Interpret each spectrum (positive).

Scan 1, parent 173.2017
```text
[55.055,7] = C4H7+
[69.008,3]
[72.081,14] = C4H10N+
[90.903,9]
[100.112,100] = C6H14N+ (C4H11N lost)
[128.144,60] = C8H18N+ (C2H7N lost)
[131.930,4]
[149.941,8]
[173.201,3] = C10H25N2+ precursor
```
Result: C10H25N2+; most likely C10H24N2 as [M+H]+. No structure assigned. Likely class: Organonitrogen compounds. RT = 9.6 min

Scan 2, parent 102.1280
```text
[57.070,4] = C4H9+ (C2H7N lost)
[58.065,5] = C3H8N+ (C3H8 lost)
[60.081,12] = C3H10N+ (C3H6 lost)
[72.081,2] = C4H10N+ (C2H6 lost)
[74.097,13] = C4H12N+ (C2H4 lost)
[102.128,100] = C6H16N+ precursor
```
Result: Composition C6H16N+; not identified further. Likely class: Organonitrogen compounds. RT = 9.7 min

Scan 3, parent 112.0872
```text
[58.065,7] = C3H8N+ (C2H2N2 lost)
[69.045,25] = C3H5N2+ (C2H5N lost)
[71.060,24] = C3H7N2+ (C2H3N lost)
[95.024,16]
[112.087,100] = C5H10N3+ precursor
```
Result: Composition C5H10N3+; not identified further. May be an in-source fragment. RT = 9.7 min

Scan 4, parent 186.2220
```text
[57.070,7] = C4H9+
[62.929,3]
[74.096,6] = C4H12N+
[86.023,3]
[91.933,3]
[112.896,5]
[121.966,13]
[130.159,20] = C8H20N+ (C4H8 lost)
[137.037,3]
[186.222,100] = C12H28N+ precursor
```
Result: Composition C12H28N+; not identified further. RT = 9.7 min

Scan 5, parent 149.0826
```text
[63.922,4]
[67.029,100] = C3H3N2+ (C4H6N2 lost)
[81.045,8] = C4H5N2+ (C3H4N2 lost)
[107.061,7] = C6H7N2+ (CH2N2 lost)
[108.056,13] = C5H6N3+ (C2H3N lost)
[108.069,20] = C6H8N2+•
[122.071,19] = C6H8N3+ (HCN lost)
[140.082,8]
[149.082,27] = C7H9N4+ precursor
```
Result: Composition C7H9N4+; not identified further. RT = 9.7 min

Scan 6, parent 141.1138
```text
[58.066,11] = C3H8N+ (C3H5N3 lost)
[70.065,8]
[71.061,14] = C3H7N2+ (C3H6N2 lost)
[72.081,6]
[85.076,36] = C4H9N2+ (C2H4N2 lost)
[95.060,6]
[98.071,23] = C4H8N3+ (C2H5N lost)
[100.112,8]
[112.087,80] = C5H10N3+ (CH3N lost)
[116.972,5]
[141.114,100] = C6H13N4+ precursor
```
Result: [M+H]+, C6H12N4, C1N2CN3CN1CN(C2)C3, Methenamine [level 2]. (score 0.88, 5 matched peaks). RT = 9.7 min

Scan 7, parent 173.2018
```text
[55.055,4]
[72.081,12] = C4H10N+
[90.904,8]
[100.112,100] = C6H14N+ (C4H11N lost)
[128.144,56] = C8H18N+ (C2H7N lost)
[149.941,5]
```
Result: C10H25N2+; most likely C10H24N2 as [M+H]+. No structure assigned. Likely class: Organonitrogen compounds. RT = 9.7 min

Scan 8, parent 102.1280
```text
[57.070,3] = C4H9+ (C2H7N lost)
[58.065,5] = C3H8N+ (C3H8 lost)
[60.081,11] = C3H10N+ (C3H6 lost)
[72.081,2] = C4H10N+ (C2H6 lost)
[74.097,13] = C4H12N+ (C2H4 lost)
[102.128,100] = C6H16N+ precursor
```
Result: Composition C6H16N+; not identified further. RT = 9.7 min

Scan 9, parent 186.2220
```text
[57.070,11] = C4H9+
[62.929,6]
[74.097,6] = C4H12N+
[112.896,3]
[121.966,15]
[130.159,18] = C8H20N+ (C4H8 lost)
[186.222,100] = C12H28N+ precursor
```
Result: Composition C12H28N+; not identified further. RT = 9.7 min

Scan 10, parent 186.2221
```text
[57.070,8] = C4H9+
[62.926,2]
[62.929,6]
[74.097,7] = C4H12N+
[112.896,5]
[114.143,3]
[121.966,12]
[130.159,16] = C8H20N+ (C4H8 lost)
[144.983,3]
[186.222,100] = C12H28N+ precursor
```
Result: Composition C12H28N+; not identified further. RT = 9.8 min

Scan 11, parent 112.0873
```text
[54.034,8] = C3H4N+ (C2H6N2 lost)
[57.039,5]
[58.065,6] = C3H8N+ (C2H2N2 lost)
[59.061,8] = C2H7N2+ (C3H3N lost)
[59.938,6]
[65.090,6]
[68.050,6] = C4H6N+ (CH4N2 lost)
[69.045,14] = C3H5N2+ (C2H5N lost)
[70.065,15] = C4H8N+ (CH2N2 lost)
[71.061,50] = C3H7N2+ (C2H3N lost)
[77.987,6]
[83.061,12] = C4H7N2+ (CH3N lost)
[95.024,27]
[95.060,14] = C5H7N2+ (NH3 lost)
[112.087,100] = C5H10N3+ precursor
```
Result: Composition C5H10N3+; not identified further. May be an in-source fragment. RT = 9.8 min

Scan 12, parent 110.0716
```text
[66.972,3]
[68.050,9] = C4H6N+ (CH2N2 lost)
[69.045,38] = C3H5N2+ (C2H3N lost)
[70.915,3]
[83.060,7] = C4H7N2+ (HCN lost)
[93.045,10] = C5H5N2+ (NH3 lost)
[110.072,100] = C5H8N3+ precursor
```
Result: Composition C5H8N3+; not identified further. RT = 9.8 min

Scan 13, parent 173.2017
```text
[55.055,4] = C4H7+
[60.939,3]
[72.081,12] = C4H10N+
[81.997,3]
[90.903,5]
[100.112,100] = C6H14N+ (C4H11N lost)
[128.144,57] = C8H18N+ (C2H7N lost)
[173.202,4] = C10H25N2+ precursor
```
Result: C10H25N2+; most likely C10H24N2 as [M+H]+. No structure assigned. RT = 9.8 min

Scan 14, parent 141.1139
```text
[50.904,6]
[58.066,9] = C3H8N+ (C3H5N3 lost)
[70.065,19]
[71.061,12] = C3H7N2+ (C3H6N2 lost)
[85.076,52] = C4H9N2+ (C2H4N2 lost)
[87.871,6]
[93.899,6]
[98.072,23] = C4H8N3+ (C2H5N lost)
[98.097,14]
[100.076,8]
[100.112,9]
[112.087,86] = C5H10N3+ (CH3N lost)
[141.114,100] = C6H13N4+ precursor
```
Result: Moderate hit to Methenamine, C1N2CN3CN1CN(C2)C3; C6H12N4 as [M+H]+. The formula is firmer than the structure. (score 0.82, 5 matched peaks). RT = 9.8 min

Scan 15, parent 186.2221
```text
[53.910,2]
[57.070,11] = C4H9+
[60.998,2]
[62.929,7]
[74.097,7] = C4H12N+
[112.896,4]
[121.966,18]
[130.159,23] = C8H20N+ (C4H8 lost)
[144.982,6]
[152.010,3]
[186.222,100] = C12H28N+ precursor
```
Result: Composition C12H28N+; not identified further. RT = 9.9 min

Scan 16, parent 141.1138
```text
[58.065,5] = C3H8N+ (C3H5N3 lost)
[70.065,10]
[71.060,8] = C3H7N2+ (C3H6N2 lost)
[72.081,5]
[85.076,32] = C4H9N2+ (C2H4N2 lost)
[98.071,14] = C4H8N3+ (C2H5N lost)
[98.096,8]
[100.112,6]
[112.087,73] = C5H10N3+ (CH3N lost)
[141.114,100] = C6H13N4+ precursor
```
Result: Level 2: Methenamine | C6H12N4 | [M+H]+ | C1N2CN3CN1CN(C2)C3. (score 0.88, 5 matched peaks). RT = 9.9 min

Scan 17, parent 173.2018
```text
[55.055,6] = C4H7+
[72.081,14] = C4H10N+
[100.112,100] = C6H14N+ (C4H11N lost)
[128.144,56] = C8H18N+ (C2H7N lost)
```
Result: C10H25N2+; most likely C10H24N2 as [M+H]+. No structure assigned. RT = 10.0 min

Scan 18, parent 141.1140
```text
[58.066,8] = C3H8N+ (C3H5N3 lost)
[70.065,5]
[71.060,8] = C3H7N2+ (C3H6N2 lost)
[85.076,26] = C4H9N2+ (C2H4N2 lost)
[98.071,17] = C4H8N3+ (C2H5N lost)
[106.010,5]
[112.087,70] = C5H10N3+ (CH3N lost)
[141.114,100] = C6H13N4+ precursor
```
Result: C6H12N4, seen as [M+H]+. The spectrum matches Methenamine, N12CN3CN(C1)CN(C3)C2 (MSI level 2). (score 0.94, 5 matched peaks). RT = 10.0 min

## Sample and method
Organism or sample type: Mus musculus
Mass spectrometer: Q Exactive
Sample: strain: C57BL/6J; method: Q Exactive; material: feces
Title: Hyperglycemic Gut Antibiotic Resilience
Repository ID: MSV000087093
